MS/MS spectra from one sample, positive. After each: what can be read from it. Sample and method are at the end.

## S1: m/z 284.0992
97.047 5.4
110.033 8.5 C4H4N3O+
120.079 7.3
121.076 3.1
135.029 29.3
136.034 7.6
136.057 3.7
140.117 4.4 C7H14N3+
152.055 100.0
153.039 15.7 C5H5N4O2+
153.054 12.2
154.043 4.3
166.084 4.3
Annotation: C10H14N5O5+; most likely C10H13N5O5 as [M+H]+. No structure assigned. Confidence 0.97. tR 0.9 min.
Candidates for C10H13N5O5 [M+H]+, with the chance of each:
0.42 Guanosine, Nc1nc2c(ncn2C2OC(CO)C(O)C2O)c(=O)[nH]1
0.58 something else

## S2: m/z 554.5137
95.082 5.8
96.077 5.2
97.100 3.1
121.093 3.2
135.119 3.9
193.188 2.8
197.188 2.8
211.207 3.1
213.260 2.8
234.927 3.6
247.241 3.4
252.269 26.9 C17H34N+
253.274 10.8
254.251 2.7
263.230 3.3
264.182 4.7
264.268 100.0 C18H34N+
265.273 28.9
266.282 3.1
266.724 2.4
268.090 3.1
272.256 2.9
282.278 19.5 C18H36NO+
283.276 2.7
296.257 3.9
467.399 2.9
469.310 2.6
472.491 2.7
506.492 4.1 C33H64NO2+
518.490 6.5 C34H64NO2+
518.595 2.8
535.365 2.8
538.538 3.5
539.434 3.1
551.639 2.8
552.551 2.4
Annotation: C34H68NO4+; most likely C34H67NO4 as [M+H]+. No structure assigned. Confidence 0.96. tR 11.8 min.

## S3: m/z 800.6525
165.112 32.7 C7H17O4+
184.073 74.6
189.109 30.3
198.078 30.8
227.123 48.1
252.267 62.0 C17H34N+
263.909 31.7
264.269 92.3 C18H34N+
265.263 66.4
266.272 45.2
314.287 31.7
319.222 34.1
337.273 39.0 C21H37O3+
339.282 36.1
461.391 29.8
483.365 76.5
501.351 49.0
503.329 28.8
506.347 31.7
507.387 33.7
508.349 28.8
545.337 61.1
546.369 30.3
601.447 30.8
602.583 59.2 C40H76NO2+
603.582 61.1
613.480 49.5
614.478 41.3
620.597 100.0 C40H78NO3+
621.585 51.9
782.657 55.3
783.640 28.8
783.676 32.7
796.568 38.5
797.594 41.3
798.584 68.8
Annotation: [M+H]+ of PC O-38:2, C46H90NO7P (rule-based lipid annotation). tR 12.4 min.

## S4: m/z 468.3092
81.071 7.7
83.083 7.3
86.094 6.4
97.098 6.4
98.981 17.6
109.097 7.7
118.089 8.2
125.132 6.6 C9H17+
128.073 7.3
135.038 7.2
140.068 6.3
141.062 6.2
142.031 6.3
151.008 12.6
152.002 6.1
155.003 6.1
161.963 6.6
167.037 6.3
184.074 23.6
199.153 7.0
215.105 6.7
216.054 7.1
229.192 7.7
258.249 7.1
272.273 6.3
290.145 6.6
296.295 29.4 C19H38NO+
308.211 6.8
308.878 7.0
320.294 6.4 C21H38NO+
327.288 100.0 C20H39O3+
328.293 29.8
329.289 11.1
374.242 8.0 C19H37NO4P+
420.172 9.0
466.511 8.1
Annotation: The ion is C22H47NO7P+. Likely class: Glycerophospholipids. Confidence 0.97. tR 7.0 min.

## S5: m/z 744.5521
96.086 8.9
98.981 7.9
124.999 7.2 C2H6O4P+
133.090 7.2
138.054 8.6 C7H8NO2+
140.065 7.2
149.133 6.7 C11H17+
155.096 7.3
173.116 10.9 C9H17O3+
184.072 100.0
186.072 15.4
211.066 7.7
218.090 8.9
233.140 7.5
263.244 8.0
295.199 6.8
310.323 7.5
321.238 6.8
322.237 6.7 C19H32NO3+
350.675 8.5
356.236 7.1
394.222 8.9
467.365 7.2 C28H52O3P+
478.316 7.1
552.469 6.9 C30H67NO5P+
562.385 7.2 C29H57NO7P+
566.234 7.7
588.453 8.2
594.278 8.0
601.521 15.6 C39H69O4+
602.534 17.5
603.465 10.2
603.536 38.5 C39H71O4+
604.536 25.4 C35H75NO4P+
605.547 24.7 C39H73O4+
605.902 8.0
Annotation: The ion is C41H79NO8P+. Likely class: Glycerophospholipids. Confidence 0.94. tR 7.8 min.

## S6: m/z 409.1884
86.055 4.5
91.046 4.6
107.046 5.2
107.081 7.1 C3H11N2O2+
112.111 4.6 C7H14N+
115.988 4.2
117.063 3.9
117.078 4.6
118.066 8.4 C8H8N+
129.101 4.1 C6H13N2O+
132.079 6.9
139.118 4.0
143.073 6.7
144.082 11.7
146.060 26.7 C9H8NO+
147.061 7.6
148.069 4.0
159.088 11.0
169.104 4.5
170.053 6.0
183.109 3.9
188.070 100.0 C11H10NO2+
188.110 6.2
189.073 11.6
189.101 4.9 C11H13N2O+
190.073 5.1
202.123 5.1 C13H16NO+
205.065 3.9
205.096 24.3 C11H13N2O2+
206.102 4.5
231.086 3.9
251.127 4.2
271.208 5.4
300.141 3.9
370.238 3.8
374.119 4.3
Annotation: C22H25N4O4+; most likely C22H24N4O4 as [M+H]+. No structure assigned. Confidence 0.83. tR 2.5 min.

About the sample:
Study organism: Homo sapiens
Mass spectrometer: maXis
Preparation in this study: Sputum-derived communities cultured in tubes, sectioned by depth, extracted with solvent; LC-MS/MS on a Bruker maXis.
Material: sputum culture section
Treatment: tobramycin
Title: 3D WinCF Tubes
Accession: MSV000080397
